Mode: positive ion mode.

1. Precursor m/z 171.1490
55.0545 : 40 = C4H7+ (loss of C5H12N2O) / 57.0701 : 18 / 67.0544 : 15 / 69.0699 : 23 = C5H9+ (loss of C4H10N2O) / 71.0492 : 18 / 72.0444 : 278 = C3H6NO+ (loss of C6H13N) / 81.0700 : 18 / 83.0491 : 11 / 83.0854 : 97 = C6H11+ (loss of C3H8N2O) / 84.0443 : 143 = C4H6NO+ (loss of C5H13N) / 89.0709 : 558 = C3H9N2O+ (loss of C6H10) / 90.0738 : 12 / 93.0699 : 16 / 95.0854 : 12 / 97.0077 : 13 / 97.1011 : 26 = C7H13+ (loss of C2H6N2O) / 107.0853 : 34 = C8H11+ (loss of CH8N2O) / 109.1011 : 20 / 111.0440 : 16 / 111.0805 : 20 / 125.0960 : 32 = C8H13O+ (loss of CH6N2) / 130.0078 : 12 / 130.0498 : 311 / 130.0859 : 18 / 130.1588 : 20 / 130.9663 : 15 / 131.0532 : 15 / 135.0804 : 17 / 135.1165 : 17 / 143.0856 : 11 / 148.0183 : 35 / 148.9769 : 45 / 153.0911 : 34 / 171.1490 : 1000 = C9H19N2O+ precursor
-> Ion C9H19N2O+, likely [M+H]+ of C9H18N2O; structure open. Elutes at 6.1 min.
Structure candidates for C9H18N2O [M+H]+, most likely first: 3-Cyclohexyl-1,1-dimethylurea, CN(C)C(=O)NC1CCCCC1 14%; none of these 86%

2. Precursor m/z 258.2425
57.0701 : 67 = C4H9+ / 58.0654 : 708 = C3H8N+ / 62.0602 : 38 / 71.0856 : 53 = C5H11+ (loss of C10H21NO2) / 76.0757 : 1000 = C3H10NO+ (loss of C12H22O) / 81.0699 : 27 / 83.0854 : 23 / 85.1011 : 37 / 95.0854 : 57 = C7H11+ (loss of C8H21NO2) / 109.1011 : 38 / 183.1742 : 23 / 240.2320 : 179 = C15H30NO+ (loss of H2O) / 241.2158 : 36 / 258.2425 : 269 = C15H32NO2+ precursor
-> Ion C15H32NO2+, likely [M+H]+ of C15H31NO2; structure open. Class: Fatty Acyls. Elutes at 6.1 min.
Structure candidates for C15H31NO2 [M+H]+, most likely first: Lauric isopropanolamide, CCCCCCCCCCCC(=O)NCC(C)O 30%; N-(3-hydroxypropyl)dodecanamide, CCCCCCCCCCCC(=O)NCCCO 3%; none of these 67%

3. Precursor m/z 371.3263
55.0545 : 24 = C4H7+ / 57.0702 : 30 = C4H9+ / 69.0699 : 27 = C5H9+ / 71.0856 : 23 = C5H11+ / 81.0699 : 59 = C6H9+ / 83.0855 : 43 = C6H11+ / 89.0596 : 145 / 93.0699 : 61 / 95.0855 : 65 = C7H11+ / 97.1012 : 29 / 107.0855 : 25 / 109.1012 : 57 = C8H13+ / 111.0804 : 33 / 121.1011 : 22 / 125.0960 : 26 / 128.0705 : 25 / 133.0858 : 89 / 135.1165 : 20 / 177.1123 : 27 / 268.2633 : 1000 = C17H34NO+ (loss of C4H9NO2) / 269.2667 : 104
-> Level 3: C21H43N2O3 | [M]+ | Myristamidopropyl betaine or isomer | CCCCCCCCCCCCCC(=O)NCCC[N+](C)(C)CC(=O)O Chain isomers are possible. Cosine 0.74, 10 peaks. Elutes at 5.9 min.

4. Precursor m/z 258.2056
57.0701 : 214 = C4H9+ / 62.0602 : 46 / 67.0543 : 40 = C5H7+ (loss of C9H21NO3) / 69.0699 : 24 / 71.0855 : 150 = C5H11+ (loss of C9H17NO3) / 76.0393 : 1000 = C2H6NO2+ (loss of C12H22O) / 81.0698 : 75 = C6H9+ (loss of C8H19NO3) / 83.0854 : 65 = C6H11+ (loss of C8H17NO3) / 85.1011 : 123 = C6H13+ (loss of C8H15NO3) / 95.0854 : 166 = C7H11+ (loss of C7H17NO3) / 97.1012 : 32 / 109.1011 : 128 = C8H13+ (loss of C6H15NO3) / 123.1167 : 32 = C9H15+ (loss of C5H13NO3) / 183.1742 : 150 = C12H23O+ (loss of C2H5NO2) / 258.2071 : 27 = C14H28NO3+ precursor
-> Level 2: N-Lauroylglycine | C14H27NO3 | [M+H]+ | CCCCCCCCCCCC(=O)NCC(=O)O Branching and double-bond position are not determined by this spectrum. Class: Carboxylic acids and derivatives. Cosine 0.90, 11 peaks. Elutes at 6.0 min.

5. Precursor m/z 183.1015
57.0701 : 108 = C4H9+ (loss of C6H6O3) / 67.0544 : 104 = C5H7+ (loss of C5H8O3) / 71.0491 : 152 = C4H7O+ (loss of C6H8O2) / 81.0699 : 270 = C6H9+ (loss of C4H6O3) / 83.0491 : 95 = C5H7O+ (loss of C5H8O2) / 85.0285 : 94 = C4H5O2+ (loss of C6H10O) / 93.0698 : 354 = C7H9+ (loss of C3H6O3) / 95.0491 : 581 = C6H7O+ (loss of C4H8O2) / 95.0855 : 451 = C7H11+ (loss of C3H4O3) / 97.0648 : 283 = C6H9O+ (loss of C4H6O2) / 99.0440 : 306 = C5H7O2+ (loss of C5H8O) / 105.0335 : 86 = C7H5O+ (loss of C3H10O2) / 105.0698 : 98 = C8H9+ (loss of C2H6O3) / 109.1012 : 210 = C8H13+ (loss of C2H2O3) / 113.9636 : 297 / 118.9672 : 166 / 119.0854 : 237 = C9H11+ (loss of CH2O2 + H2O) / 123.0440 : 954 = C7H7O2+ (loss of C3H8O) / 123.0803 : 725 = C8H11O+ (loss of C2H4O2) / 123.1166 : 90 / 125.0596 : 807 = C7H9O2+ (loss of C3H6O) / 131.9742 : 179 / 137.0960 : 579 = C9H13O+ (loss of CH2O2) / 140.0467 : 175 = C7H8O3+• / 141.0909 : 127 = C8H13O2+ (loss of C2H2O) / 141.9833 : 195 / 142.0499 : 108 / 143.0339 : 192 / 147.0804 : 247 = C10H11O+ (loss of 2 H2O) / 154.9898 : 96 / 155.0702 : 427 = C8H11O3+ (loss of C2H4) / 155.1063 : 205 = C9H15O2+ (loss of CO) / 159.9689 : 127 / 165.0909 : 1000 = C10H13O2+ (loss of H2O) / 165.1272 : 89 / 183.1013 : 555 = C10H15O3+ precursor
-> Ion formula C10H15O3+; adduct and structure open. Elutes at 5.9 min.

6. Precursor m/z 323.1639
91.0542 : 32 = C7H7+ / 105.0699 : 55 = C8H9+ / 107.0491 : 309 = C7H7O+ / 121.0648 : 34 = C8H9O+ / 131.0855 : 37 = C10H11+ (loss of C11H12O3) / 133.0648 : 379 = C9H9O+ (loss of C12H14O2) / 135.0803 : 32 = C9H11O+ (loss of C12H12O2) / 136.0519 : 38 / 147.0804 : 132 = C10H11O+ (loss of C11H12O2) / 151.0753 : 427 = C9H11O2+ (loss of C12H12O) / 153.0910 : 31 = C9H13O2+ (loss of C12H10O) / 157.0648 : 55 = C11H9O+ (loss of C10H14O2) / 157.1010 : 56 = C12H13+ (loss of C9H10O3) / 159.0803 : 32 = C11H11O+ (loss of C10H12O2) / 161.0596 : 154 = C10H9O2+ (loss of C11H14O) / 171.0803 : 45 = C12H11O+ (loss of C9H12O2) / 175.0753 : 68 = C11H11O2+ (loss of C10H12O) / 176.0831 : 757 = C11H12O2+• / 177.0908 : 260 = C11H13O2+ (loss of C10H10O) / 185.0961 : 179 = C13H13O+ (loss of C8H10O2) / 188.0831 : 37 / 189.0909 : 88 = C12H13O2+ (loss of C9H10O) / 191.1065 : 33 = C12H15O2+ (loss of C9H8O) / 201.0911 : 47 = C13H13O2+ (loss of C8H10O) / 202.0986 : 31 / 203.1063 : 62 = C13H15O2+ (loss of C8H8O) / 215.1066 : 48 = C14H15O2+ (loss of C7H8O) / 227.1067 : 50 = C15H15O2+ (loss of C6H8O) / 229.1223 : 58 = C15H17O2+ (loss of C6H6O) / 230.1299 : 79 = C15H18O2+• / 243.1014 : 84 = C15H15O3+ (loss of C6H8) / 269.1170 : 56 = C17H17O3+ (loss of C4H6) / 281.1171 : 104 = C18H17O3+ (loss of C3H6) / 295.1689 : 41 = C20H23O2+ (loss of CO) / 308.1407 : 38 / 323.1638 : 1000 = C21H23O3+ precursor
-> Ion formula probably C21H23O3+. Another ion of the same compound would help confirm this. Elutes at 5.8 min.

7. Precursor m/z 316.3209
55.0546 : 22 = C4H7+ / 57.0702 : 97 = C4H9+ / 67.0544 : 30 = C5H7+ / 69.0700 : 33 = C5H9+ / 70.0652 : 23 / 71.0856 : 74 = C5H11+ / 81.0699 : 51 = C6H9+ / 83.0491 : 15 = C5H7O+ / 83.0855 : 36 = C6H11+ / 85.1012 : 44 = C6H13+ / 88.0757 : 79 / 93.0700 : 19 = C7H9+ / 95.0855 : 80 = C7H11+ / 96.0890 : 18 / 97.1012 : 25 = C7H13+ / 99.0441 : 14 / 101.0597 : 46 = C5H9O2+ / 102.0914 : 14 / 106.0863 : 228 / 107.0849 : 17 = C8H11+ / 109.1012 : 33 = C8H13+ / 111.0440 : 52 / 111.0804 : 17 = C7H11O+ / 119.0853 : 12 / 121.1011 : 20 = C9H13+ (loss of C10H29NO2) / 123.1168 : 17 = C9H15+ (loss of C10H27NO2) / 129.0546 : 57 / 130.0581 : 15 / 133.1013 : 12 / 135.1166 : 18 = C10H15+ (loss of C9H27NO2) / 147.0653 : 35 / 149.0596 : 60 / 150.0630 : 64 / 279.2327 : 24 / 281.2122 : 22 / 316.3205 : 1000 = C19H42NO2+ precursor
-> Ion formula C19H42NO2+; adduct and structure open. Elutes at 5.9 min.

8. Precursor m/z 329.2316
55.0545 : 207 = C4H7+ / 57.0701 : 226 = C4H9+ / 67.0543 : 595 = C5H7+ / 69.0699 : 347 = C5H9+ / 71.0856 : 155 = C5H11+ / 81.0699 : 673 = C6H9+ / 83.0855 : 537 = C6H11+ / 85.0647 : 270 = C5H9O+ / 93.0698 : 180 = C7H9+ / 95.0855 : 1000 = C7H11+ / 97.0648 : 166 = C6H9O+ / 97.1012 : 282 = C7H13+ / 101.0596 : 152 = C5H9O2+ / 107.0855 : 247 = C8H11+ / 109.1012 : 442 = C8H13+ / 111.0440 : 170 = C6H7O2+ / 111.0803 : 208 = C7H11O+ / 113.0596 : 371 = C6H9O2+ / 121.1011 : 291 = C9H13+ / 123.1167 : 211 = C9H15+ / 125.0960 : 227 = C8H13O+ / 129.0546 : 156 = C6H9O3+ / 131.0703 : 137 = C6H11O3+ (loss of C12H22O2) / 135.1169 : 293 = C10H15+ (loss of C8H18O5) / 149.0597 : 150 / 159.1016 : 216 / 163.1478 : 269 = C12H19+ (loss of C6H14O5) / 175.0968 : 181 / 181.1585 : 217 / 199.1692 : 181 / 237.2211 : 141 / 265.2157 : 199 / 268.2633 : 485 / 275.2007 : 223 = C18H27O2+ (loss of 3 H2O) / 293.2108 : 296 = C18H29O3+ (loss of 2 H2O) / 311.2220 : 196 = C18H31O4+ (loss of H2O)
-> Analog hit: FA 18:2;O | [M+H]+ | delta +31.9898 | +O2. So [M+H]+ of C18H32O5. The formula is firmer than the structure. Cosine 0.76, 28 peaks. Elutes at 6.0 min.

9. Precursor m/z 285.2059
55.0545 : 74 = C4H7+ / 57.0701 : 101 = C4H9+ / 62.0603 : 119 / 67.0543 : 1000 = C5H7+ / 69.0699 : 132 = C5H9+ / 71.0492 : 49 = C4H7O+ / 71.0855 : 86 = C5H11+ / 81.0699 : 404 = C6H9+ / 83.0854 : 132 = C6H11+ / 85.0647 : 503 = C5H9O+ / 93.0698 : 57 = C7H9+ (loss of C9H20O4) / 95.0491 : 248 = C6H7O+ (loss of C10H22O3) / 95.0855 : 453 = C7H11+ (loss of C9H18O4) / 97.1011 : 115 = C7H13+ (loss of C9H16O4) / 99.0441 : 49 = C5H7O2+ (loss of C11H22O2) / 99.0805 : 62 = C6H11O+ (loss of C10H18O3) / 101.0598 : 97 = C5H9O2+ (loss of C11H20O2) / 107.0856 : 71 = C8H11+ (loss of C8H18O4) / 109.1011 : 150 = C8H13+ (loss of C8H16O4) / 111.0806 : 50 = C7H11O+ (loss of C9H18O3) / 113.0596 : 800 = C6H9O2+ (loss of C10H20O2) / 119.0856 : 46 = C9H11+ (loss of C7H18O4) / 121.1011 : 76 = C9H13+ (loss of C7H16O4) / 123.1166 : 62 = C9H15+ (loss of C7H14O4) / 125.0963 : 50 = C8H13O+ (loss of C8H16O3) / 131.0702 : 571 = C6H11O3+ (loss of C10H18O) / 133.1012 : 63 = C10H13+ (loss of C6H16O4) / 137.1323 : 109 = C10H17+ (loss of C6H12O4) / 147.1167 : 45 = C11H15+ (loss of C5H14O4) / 240.2316 : 50 / 242.2111 : 76 / 244.2278 : 85 / 249.1851 : 125 = C16H25O2+ (loss of 2 H2O) / 253.0861 : 89 / 267.1716 : 70 / 267.1971 : 97
-> Ion formula C16H29O4+; adduct and structure open. Elutes at 5.9 min.

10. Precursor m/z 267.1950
55.0545 : 179 = C4H7+ / 57.0701 : 298 = C4H9+ / 67.0544 : 253 = C5H7+ / 69.0700 : 340 = C5H9+ (loss of C11H18O3) / 71.0855 : 315 = C5H11+ (loss of C11H16O3) / 81.0699 : 529 = C6H9+ (loss of C10H18O3) / 83.0855 : 313 = C6H11+ (loss of C10H16O3) / 85.0647 : 175 = C5H9O+ (loss of C11H18O2) / 93.0699 : 288 = C7H9+ (loss of C9H18O3) / 95.0491 : 183 = C6H7O+ (loss of C10H20O2) / 95.0855 : 546 = C7H11+ (loss of C9H16O3) / 97.0647 : 204 = C6H9O+ (loss of C10H18O2) / 97.1012 : 199 = C7H13+ (loss of C9H14O3) / 99.0441 : 313 = C5H7O2+ (loss of C11H20O) / 99.0804 : 339 = C6H11O+ (loss of C10H16O2) / 105.0698 : 173 = C8H9+ (loss of C8H18O3) / 107.0855 : 307 = C8H11+ (loss of C8H16O3) / 109.0649 : 224 = C7H9O+ (loss of C9H18O2) / 109.1012 : 372 = C8H13+ (loss of C8H14O3) / 111.0804 : 186 = C7H11O+ (loss of C9H16O2) / 119.0855 : 233 = C9H11+ (loss of C7H16O3) / 121.1012 : 314 = C9H13+ (loss of C7H14O3) / 123.0802 : 252 = C8H11O+ (loss of C8H16O2) / 133.1011 : 269 = C10H13+ (loss of C6H14O3) / 135.1167 : 176 = C10H15+ (loss of C6H12O3) / 137.0960 : 169 = C9H13O+ (loss of C7H14O2) / 151.1117 : 187 = C10H15O+ (loss of C6H12O2) / 155.0703 : 527 = C8H11O3+ (loss of C8H16) / 209.1170 : 464 = C12H17O3+ (loss of C4H10) / 221.1900 : 191 = C15H25O+ (loss of CH2O2) / 225.1839 : 186 = C14H25O2+ (loss of C2H2O) / 231.1380 : 268 / 231.1736 : 185 = C16H23O+ (loss of 2 H2O) / 249.1490 : 365 / 249.1856 : 691 = C16H25O2+ (loss of H2O) / 267.1967 : 1000 = C16H27O3+ precursor
-> Ion formula C16H27O3+; adduct and structure open. Elutes at 6.0 min.

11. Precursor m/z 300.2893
57.0702 : 47 = C4H9+ / 58.0654 : 111 = C3H8N+ / 71.0856 : 33 = C5H11+ / 85.1011 : 21 = C6H13+ / 99.0916 : 15 / 100.0757 : 11 = C5H10NO+ / 104.0705 : 187 = C4H10NO2+ (loss of C14H28) / 240.2319 : 5 / 300.2893 : 1000 = C18H38NO2+ precursor
-> Ion formula C18H38NO2+; adduct and structure open. Elutes at 6.0 min.
Structure candidates, most likely first: laurcetium, CCCCCCCCCCCC[N+](C)(C)CC(=O)OCC as [M]+ 6%; carboxymethyl-dimethyl-tetradecylazanium, CCCCCCCCCCCCCC[N+](C)(C)CC(=O)O as [M+H]+ 4%; none of these 90%

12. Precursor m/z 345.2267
55.0546 : 224 = C4H7+ / 57.0702 : 269 = C4H9+ / 67.0544 : 160 = C5H7+ / 69.0700 : 305 = C5H9+ / 71.0855 : 208 = C5H11+ / 81.0699 : 504 = C6H9+ / 83.0855 : 359 = C6H11+ / 85.0648 : 177 = C5H9O+ / 87.0441 : 653 = C4H7O2+ / 91.0542 : 387 = C7H7+ / 93.0698 : 252 = C7H9+ / 95.0855 : 492 = C7H11+ / 97.0647 : 247 = C6H9O+ / 97.1012 : 302 = C7H13+ / 101.0598 : 274 = C5H9O2+ / 107.0855 : 302 = C8H11+ / 109.0648 : 227 = C7H9O+ / 109.1011 : 384 = C8H13+ / 111.0441 : 312 = C6H7O2+ / 111.0804 : 164 = C7H11O+ / 115.0390 : 1000 = C5H7O3+ / 119.0855 : 319 = C9H11+ / 121.1012 : 381 = C9H13+ / 125.0961 : 270 = C8H13O+ / 129.0547 : 230 = C6H9O3+ / 133.0495 : 158 = C5H9O4+ / 133.1011 : 172 = C10H13+ / 135.1169 : 234 = C10H15+ / 147.0653 : 224 = C6H11O4+ (loss of C12H22O2) / 147.1168 : 170 = C11H15+ (loss of C7H18O6) / 163.1484 : 167 = C12H19+ (loss of C6H14O6) / 177.1638 : 344 = C13H21+ (loss of C5H12O6) / 195.1744 : 520 = C13H23O+ (loss of C5H10O5) / 203.1065 : 166 / 213.1844 : 241 = C13H25O2+ (loss of C5H8O4) / 254.2477 : 231
-> Ion C18H33O6+, likely [M+H]+ of C18H32O6; structure open. Elutes at 5.9 min.

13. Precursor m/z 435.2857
57.0702 : 80 = C4H9+ / 67.0543 : 35 / 69.0699 : 36 / 71.0856 : 121 = C5H11+ / 79.0541 : 26 / 81.0698 : 105 = C6H9+ / 83.0855 : 36 / 85.1011 : 69 = C6H13+ / 89.0595 : 25 / 93.0698 : 30 / 95.0855 : 121 = C7H11+ / 97.0649 : 25 / 97.1013 : 21 / 107.0855 : 42 = C8H11+ / 109.1011 : 26 / 111.0803 : 28 / 119.0855 : 19 / 121.0395 : 906 = C6H5N2O+ / 121.1012 : 28 / 122.0431 : 27 / 125.0960 : 31 / 133.1013 : 19 / 135.1167 : 19 / 137.1324 : 25 / 139.0501 : 116 = C6H7N2O2+ / 143.0700 : 20 / 155.1429 : 92 = C10H19O+ / 175.0969 : 36 / 399.2582 : 18 / 417.2740 : 627 = C24H37N2O4+ (loss of H2O) / 418.2772 : 108 / 435.2841 : 1000 = C24H39N2O5+ precursor
-> The ion is best explained as C24H39N2O5+. Elutes at 5.9 min.

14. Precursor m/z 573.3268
55.0545 : 136 = C4H7+ / 59.0494 : 252 = C3H7O+ / 67.0543 : 169 = C5H7+ / 73.0648 : 207 = C4H9O+ / 81.0699 : 147 = C6H9+ / 83.0855 : 242 = C6H11+ / 89.0597 : 291 = C4H9O2+ / 93.0699 : 128 = C7H9+ / 95.0855 : 405 = C7H11+ / 97.1011 : 431 = C7H13+ / 107.0855 : 230 = C8H11+ / 109.1012 : 220 = C8H13+ / 111.0804 : 124 = C7H11O+ / 123.0804 : 111 = C8H11O+ / 125.0960 : 746 = C8H13O+ / 133.0859 : 168 = C6H13O3+ / 133.1009 : 95 = C10H13+ / 135.1165 : 100 = C10H15+ / 143.1069 : 88 = C8H15O2+ / 153.0907 : 122 = C9H13O2+ / 171.1018 : 113 = C9H15O3+ / 175.0966 : 145 = C8H15O4+ / 185.1536 : 137 = C11H21O2+ / 189.1121 : 737 = C9H17O4+ / 199.1693 : 254 = C12H23O2+ / 213.1118 : 140 = C11H17O4+ / 227.1276 : 1000 = C12H19O4+ / 245.1383 : 112 = C12H21O5+ / 367.2114 : 152 = C20H31O6+ / 385.2216 : 500 = C20H33O7+ (loss of C9H16O4) / 397.2217 : 233 = C21H33O7+ (loss of C8H16O4) / 399.2372 : 116 = C21H35O7+ (loss of C8H14O4) / 415.2324 : 185 = C21H35O8+ (loss of C8H14O3) / 537.3015 : 149 / 555.3137 : 292 / 573.3201 : 151 = C29H49O11+ precursor
-> Ion formula probably C29H49O11+. Another ion of the same compound would help confirm this. Elutes at 5.9 min.

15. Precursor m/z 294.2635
55.0546 : 35 / 57.0701 : 186 = C4H9+ / 67.0543 : 67 = C5H7+ / 69.0699 : 79 = C5H9+ / 71.0855 : 391 = C5H11+ / 81.0698 : 107 = C6H9+ / 83.0854 : 99 = C6H11+ / 85.1011 : 221 = C6H13+ / 89.0596 : 1000 / 93.0698 : 59 = C7H9+ / 95.0491 : 55 = C6H7O+ (loss of C9H29NO3) / 95.0854 : 106 = C7H11+ (loss of C8H25NO4) / 97.0649 : 36 / 97.1011 : 45 = C7H13+ (loss of C8H23NO4) / 99.0804 : 52 = C6H11O+ (loss of C9H25NO3) / 105.0697 : 38 / 107.0701 : 62 = C4H11O3+ (loss of C11H25NO) / 107.0854 : 61 = C8H11+ (loss of C7H25NO4) / 109.0648 : 120 = C7H9O+ (loss of C8H27NO3) / 109.1011 : 67 = C8H13+ (loss of C7H23NO4) / 119.0854 : 37 / 121.1011 : 49 = C9H13+ (loss of C6H23NO4) / 123.0801 : 38 / 130.0863 : 38 / 133.0858 : 291 / 133.1005 : 37 / 135.1166 : 36 / 137.0596 : 118 / 137.0959 : 33 / 151.0964 : 729 = C6H15O4+ (loss of C9H21N) / 165.0909 : 40 / 167.1429 : 109 / 249.2213 : 36 / 275.2004 : 42 / 277.2144 : 175 / 277.2374 : 356 = C15H33O4+ (loss of NH3)
-> Ion C15H36NO4+, likely [M+NH4]+ of C15H32O4; structure open. Elutes at 6.1 min.
Structure candidates for C15H32O4 [M+NH4]+, most likely first: 2-[2-(2-nonoxyethoxy)ethoxy]ethanol, CCCCCCCCCOCCOCCOCCO 44%; 2-[2-[2-(6-methyloctoxy)ethoxy]ethoxy]ethanol, CCC(C)CCCCCOCCOCCOCCO 3%; none of these 53%

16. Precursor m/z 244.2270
57.0702 : 78 = C4H9+ (loss of C10H21NO2) / 62.0602 : 1000 = C2H8NO+ (loss of C12H22O) / 71.0856 : 53 = C5H11+ (loss of C9H19NO2) / 85.1012 : 42 / 95.0855 : 48 = C7H11+ (loss of C7H19NO2) / 109.1011 : 34 = C8H13+ (loss of C6H17NO2) / 183.1744 : 25 = C12H23O+ (loss of C2H7NO) / 226.2162 : 40 = C14H28NO+ (loss of H2O) / 227.2004 : 143 = C14H27O2+ (loss of NH3) / 244.2270 : 229 = C14H30NO2+ precursor
-> N-lauroylethanolamine, C14H29NO2, [M+H]+, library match (level 2). SMILES C(CC)CCCCCCCCC(=O)NCCO The spectrum does not place double bonds or branches. Compound class: Organic nitrogen compounds / Organonitrogen compounds. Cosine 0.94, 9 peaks. Elutes at 5.9 min.

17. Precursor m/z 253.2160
55.0545 : 350 = C4H7+ (loss of C12H22O2) / 57.0701 : 566 = C4H9+ (loss of C12H20O2) / 67.0543 : 323 = C5H7+ (loss of C11H22O2) / 69.0700 : 802 = C5H9+ (loss of C11H20O2) / 71.0856 : 508 = C5H11+ (loss of C11H18O2) / 81.0699 : 767 = C6H9+ (loss of C10H20O2) / 83.0855 : 597 = C6H11+ (loss of C10H18O2) / 85.0648 : 259 = C5H9O+ (loss of C11H20O) / 93.0700 : 270 = C7H9+ (loss of C9H20O2) / 95.0855 : 1000 = C7H11+ (loss of C9H18O2) / 97.0650 : 252 = C6H9O+ (loss of C10H20O) / 97.1012 : 558 = C7H13+ (loss of C9H16O2) / 99.0803 : 352 = C6H11O+ (loss of C10H18O) / 107.0856 : 486 = C8H11+ (loss of C8H18O2) / 109.1011 : 597 = C8H13+ (loss of C8H16O2) / 111.0802 : 248 = C7H11O+ (loss of C9H18O) / 111.1166 : 287 = C8H15+ (loss of C8H14O2) / 119.0854 : 303 = C9H11+ (loss of C7H18O2) / 121.1011 : 500 = C9H13+ (loss of C7H16O2) / 123.1168 : 300 = C9H15+ (loss of C7H14O2) / 125.0959 : 265 = C8H13O+ (loss of C8H16O) / 133.1010 : 481 = C10H13+ (loss of C6H16O2) / 135.1168 : 397 = C10H15+ (loss of C6H14O2) / 137.0962 : 267 = C9H13O+ (loss of C7H16O) / 139.1118 : 248 = C9H15O+ (loss of C7H14O) / 147.1168 : 269 / 151.1118 : 222 = C10H15O+ (loss of C6H14O) / 161.1320 : 281 / 177.1637 : 515 = C13H21+ (loss of C3H8O2) / 195.1743 : 416 = C13H23O+ (loss of C3H6O) / 213.1846 : 259 = C13H25O2+ (loss of C3H4) / 217.1948 : 642 = C16H25+ (loss of 2 H2O) / 235.1311 : 273 / 235.1693 : 318 / 235.2052 : 486 = C16H27O+ (loss of H2O) / 253.2126 : 227
-> Ion formula C16H29O2+; adduct and structure open. Class: Fatty Acyls. Elutes at 6.0 min.

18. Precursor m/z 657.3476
55.0545 : 106 = C4H7+ / 57.0337 : 52 = C3H5O+ / 59.0494 : 326 = C3H7O+ / 67.0543 : 91 = C5H7+ / 81.0699 : 85 = C6H9+ / 83.0855 : 138 = C6H11+ / 89.0596 : 70 = C4H9O2+ / 93.0698 : 83 = C7H9+ / 95.0856 : 62 = C7H11+ / 97.1012 : 359 = C7H13+ / 107.0855 : 149 = C8H11+ / 109.1011 : 82 = C8H13+ / 111.0804 : 58 = C7H11O+ / 117.0909 : 129 = C6H13O2+ / 125.0960 : 571 = C8H13O+ / 133.1012 : 144 = C10H13+ / 135.0804 : 73 = C9H11O+ / 143.1064 : 54 = C8H15O2+ / 153.0910 : 127 = C9H13O2+ / 161.0959 : 96 = C11H13O+ / 171.1013 : 94 = C9H15O3+ / 179.1067 : 60 = C11H15O2+ / 189.0915 : 66 = C12H13O2+ / 189.1120 : 583 = C9H17O4+ / 215.1271 : 58 = C11H19O4+ / 225.1116 : 100 = C12H17O4+ / 227.1276 : 1000 = C12H19O4+ / 228.1312 : 79 / 245.1376 : 66 = C12H21O5+ / 397.2217 : 303 = C21H33O7+ / 415.2326 : 234 = C21H35O8+ / 451.2322 : 131 = C24H35O8+ / 469.2430 : 427 = C24H37O9+ (loss of C9H16O4) / 470.2455 : 62 / 621.3237 : 106 / 639.3336 : 130
-> Ion formula C33H53O13+; adduct and structure open. Class: Carboxylic acids and derivatives. Elutes at 5.9 min.

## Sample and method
Mass spectrometer: Q Exactive
Run type: pooled QC
Method: C18 positive ESI Q Exactive Plus
Study: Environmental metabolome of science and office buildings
